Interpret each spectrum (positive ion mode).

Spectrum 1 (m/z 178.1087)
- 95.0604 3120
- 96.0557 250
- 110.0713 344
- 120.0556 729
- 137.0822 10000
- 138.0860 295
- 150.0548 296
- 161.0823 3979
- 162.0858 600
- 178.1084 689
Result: Composition C8H12N5+; not identified further. Eluted at 19 s.
Peaks: 95.0604: C5H7N2+ (loss of C3H5N3) | 120.0556: C6H6N3+ (loss of C2H6N2) | 137.0822: C6H9N4+ (loss of C2H3N) | 161.0823: C8H9N4+ (loss of NH3) | 178.1084: precursor

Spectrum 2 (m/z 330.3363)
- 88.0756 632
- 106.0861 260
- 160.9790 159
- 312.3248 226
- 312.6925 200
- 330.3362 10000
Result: Composition C20H44NO2+; not identified further. Eluted at 216 s.
Chance of each structure: 30% eicosanoate, CCCCCCCCCCCCCCCCCCCC(=O)O as [M+NH4]+ | 10% 2-[hexadecyl(2-hydroxyethyl)amino]ethanol, CCCCCCCCCCCCCCCCN(CCO)CCO as [M+H]+ | 3% Methyl nonadecanoate, CCCCCCCCCCCCCCCCCCC(=O)OC as [M+NH4]+ | 57% other
Peaks: 88.0756: C4H10NO+ | 106.0861: C4H12NO2+ | 312.3248: C20H42NO+ (loss of H2O) | 330.3362: precursor

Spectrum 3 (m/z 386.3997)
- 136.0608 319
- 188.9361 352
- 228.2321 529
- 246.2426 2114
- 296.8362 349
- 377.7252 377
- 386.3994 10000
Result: Composition C24H52NO2+; not identified further. Eluted at 206 s.
Chance of each structure for C24H52NO2 [M]+: 19% didecyl-(2,3-dihydroxypropyl)-methylazanium, CCCCCCCCCC[N+](C)(CCCCCCCCCC)CC(O)CO | 3% bis(2-hydroxyethyl)-bis(8-methylnonyl)azanium, CC(C)CCCCCCC[N+](CCO)(CCO)CCCCCCCC(C)C | 78% other
Peaks: 228.2321: C14H30NO+ | 246.2426: C14H32NO2+ | 386.3994: precursor

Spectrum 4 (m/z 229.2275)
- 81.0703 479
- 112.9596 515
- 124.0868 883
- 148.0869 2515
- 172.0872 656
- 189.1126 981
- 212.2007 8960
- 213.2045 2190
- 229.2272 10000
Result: C13H29N2O+; most likely C13H28N2O as [M+H]+. No structure assigned. Eluted at 240 s.
Chance of each structure for C13H28N2O [M+H]+: 12% N-(3-aminopropyl)decanamide, CCCCCCCCCC(=O)NCCCN | 6% N-(2-aminoethyl)undecanamide, CCCCCCCCCCC(=O)NCCN | 3% CCCCCCCNC(=O)CCCCCN (in silico) | 79% other
Peaks: 81.0703: C6H9+ | 212.2007: C13H26NO+ (loss of NH3) | 229.2272: precursor

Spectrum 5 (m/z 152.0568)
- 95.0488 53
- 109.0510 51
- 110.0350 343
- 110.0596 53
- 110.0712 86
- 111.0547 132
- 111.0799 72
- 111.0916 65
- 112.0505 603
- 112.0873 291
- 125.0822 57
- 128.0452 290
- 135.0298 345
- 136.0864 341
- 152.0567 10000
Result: Composition C5H6N5O+; not identified further. Eluted at 32 s.
Peaks: 109.0510: C4H5N4+ (loss of HNCO) | 110.0350: C4H4N3O+ (loss of CH2N2) | 112.0505: C4H6N3O+ (loss of CN2) | 135.0298: C5H3N4O+ (loss of NH3) | 152.0567: precursor

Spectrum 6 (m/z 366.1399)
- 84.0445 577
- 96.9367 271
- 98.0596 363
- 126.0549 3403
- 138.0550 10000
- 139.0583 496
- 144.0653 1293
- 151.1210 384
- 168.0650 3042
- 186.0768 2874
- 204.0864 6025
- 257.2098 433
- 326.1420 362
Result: [M+H-H2O]+ of C14H25NO11: Gal.beta.1-4GlcNAc, CC(=O)NC1C(O)OC(CO)C(OC2OC(CO)C(O)C(O)C2O)C1O, or an isomer much like it. Class: Organooxygen compounds. Eluted at 32 s.
Chance of each structure for C14H25NO11 [M+H-H2O]+: 43% Gal.beta.1-4GlcNAc, CC(=O)NC1C(O)OC(CO)C(OC2OC(CO)C(O)C(O)C2O)C1O | 6% Glycan Lacto-N-biose, CC(=O)NC1C(O)OC(CO)C(O)C1OC1OC(CO)C(O)C(O)C1O | 51% other
Peaks: 84.0445: C4H6NO+ | 126.0549: C6H8NO2+ | 138.0550: C7H8NO2+ | 144.0653: C6H10NO3+ | 168.0650: C8H10NO3+ | 186.0768: C8H12NO4+ | 204.0864: C8H14NO5+

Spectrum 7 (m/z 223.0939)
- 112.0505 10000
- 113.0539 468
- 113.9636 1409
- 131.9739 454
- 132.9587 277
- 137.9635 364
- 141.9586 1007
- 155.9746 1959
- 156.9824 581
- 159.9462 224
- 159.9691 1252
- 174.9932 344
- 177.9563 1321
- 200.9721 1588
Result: Composition C8H11N6O2+; not identified further. Class: Diazines. Eluted at 32 s.
Peaks: 112.0505: C4H6N3O+

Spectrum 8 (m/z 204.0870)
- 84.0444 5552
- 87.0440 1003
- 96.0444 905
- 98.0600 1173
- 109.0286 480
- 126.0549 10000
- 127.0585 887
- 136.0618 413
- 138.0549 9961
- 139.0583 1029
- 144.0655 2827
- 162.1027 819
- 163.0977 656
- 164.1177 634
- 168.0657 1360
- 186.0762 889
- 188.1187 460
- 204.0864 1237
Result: Composition C8H14NO5+; not identified further. Class: Organooxygen compounds. Eluted at 29 s.
Peaks: 84.0444: C4H6NO+ | 87.0440: C4H7O2+ | 96.0444: C5H6NO+ | 98.0600: C5H8NO+ | 109.0286: C6H5O2+ (loss of C2H9NO3) | 126.0549: C6H8NO2+ (loss of C2H6O3) | 138.0549: C7H8NO2+ (loss of CH6O3) | 144.0655: C6H10NO3+ (loss of C2H4O2) | 168.0657: C8H10NO3+ (loss of 2 H2O) | 186.0762: C8H12NO4+ (loss of H2O) | 204.0864: precursor

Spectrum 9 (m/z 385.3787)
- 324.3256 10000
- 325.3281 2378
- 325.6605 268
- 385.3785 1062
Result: Composition C23H49N2O2+; not identified further. Eluted at 237 s.
Chance of each structure for C23H48N2O2 [M+H]+: 24% N,N-dimethyl-3-(octadecanoylamino)propan-1-amine oxide, CCCCCCCCCCCCCCCCCC(=O)NCCC[N+](C)(C)[O-] | 7% N-[2-(2-hydroxyethylamino)ethyl]nonadecanamide, CCCCCCCCCCCCCCCCCCC(=O)NCCNCCO | 6% CC(C)CCCCCCCCCCCCCCC(=O)NCCC[N+](C)(C)[O-] | 4% N-[3-(2-hydroxyethylamino)propyl]octadecanamide, CCCCCCCCCCCCCCCCCC(=O)NCCCNCCO | 59% other
Peaks: 324.3256: C21H42NO+ (loss of C2H7NO) | 385.3785: precursor

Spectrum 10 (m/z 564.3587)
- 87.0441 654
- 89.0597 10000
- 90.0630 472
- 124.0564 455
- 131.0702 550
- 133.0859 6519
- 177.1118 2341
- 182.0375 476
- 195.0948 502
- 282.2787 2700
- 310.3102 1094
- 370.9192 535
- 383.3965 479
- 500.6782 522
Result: Composition C24H54NO13+; not identified further. Class: Organooxygen compounds. Eluted at 227 s.
Peaks: 87.0441: C4H7O2+ | 89.0597: C4H9O2+ | 131.0702: C6H11O3+ | 133.0859: C6H13O3+ | 177.1118: C8H17O4+ | 282.2787: C18H36NO+ | 310.3102: C20H40NO+

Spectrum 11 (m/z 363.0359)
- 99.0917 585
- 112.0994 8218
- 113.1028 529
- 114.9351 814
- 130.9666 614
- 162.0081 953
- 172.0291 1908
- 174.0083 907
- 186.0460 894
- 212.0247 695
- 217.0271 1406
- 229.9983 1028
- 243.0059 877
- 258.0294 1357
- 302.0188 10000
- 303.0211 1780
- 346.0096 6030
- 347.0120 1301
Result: Level 4: C13H13N2O7P | [M+Na]+. Eluted at 347 s.
Peaks: 229.9983: C9H6NNaO3P+ | 243.0059: C9H8O6P+ | 258.0294: C11H10NNaO3P+ | 302.0188: C12H10NNaO5P+ (loss of CH3NO2) | 346.0096: C13H10NNaO7P+ (loss of NH3)

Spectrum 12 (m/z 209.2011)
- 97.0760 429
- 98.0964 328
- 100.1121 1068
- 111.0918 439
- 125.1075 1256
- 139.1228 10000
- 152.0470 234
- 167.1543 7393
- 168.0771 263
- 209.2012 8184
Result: Composition C13H25N2+; not identified further. Eluted at 212 s.
Peaks: 97.0760: C5H9N2+ | 100.1121: C6H14N+ | 111.0918: C6H11N2+ (loss of C7H14) | 125.1075: C7H13N2+ (loss of C6H12) | 139.1228: C8H15N2+ (loss of C5H10) | 167.1543: C10H19N2+ (loss of C3H6) | 209.2012: precursor

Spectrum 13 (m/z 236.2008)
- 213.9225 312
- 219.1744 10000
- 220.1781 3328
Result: Composition C15H26NO+; not identified further. Eluted at 202 s.
Peaks: 219.1744: C15H23O+ (loss of NH3)

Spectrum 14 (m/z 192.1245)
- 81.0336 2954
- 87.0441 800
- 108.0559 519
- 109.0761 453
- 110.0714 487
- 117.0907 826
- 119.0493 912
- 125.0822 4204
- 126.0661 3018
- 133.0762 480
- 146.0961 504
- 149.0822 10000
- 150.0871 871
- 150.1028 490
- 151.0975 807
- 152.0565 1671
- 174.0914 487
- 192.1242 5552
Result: Composition C9H14N5+; not identified further. Eluted at 33 s.
Peaks: 108.0559: C5H6N3+ (loss of C4H8N2) | 109.0761: C6H9N2+ (loss of C3H5N3) | 110.0714: C5H8N3+ (loss of C4H6N2) | 125.0822: C5H9N4+ (loss of C4H5N) | 133.0762: C8H9N2+ (loss of CH5N3) | 149.0822: C7H9N4+ (loss of C2H5N) | 150.1028: C8H12N3+ (loss of CH2N2) | 151.0975: C7H11N4+ (loss of C2H3N) | 192.1242: precursor

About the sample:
MS platform: Q Exactive
Sample: run type: blank; method: HILIC positive DDA Q Exactive
Data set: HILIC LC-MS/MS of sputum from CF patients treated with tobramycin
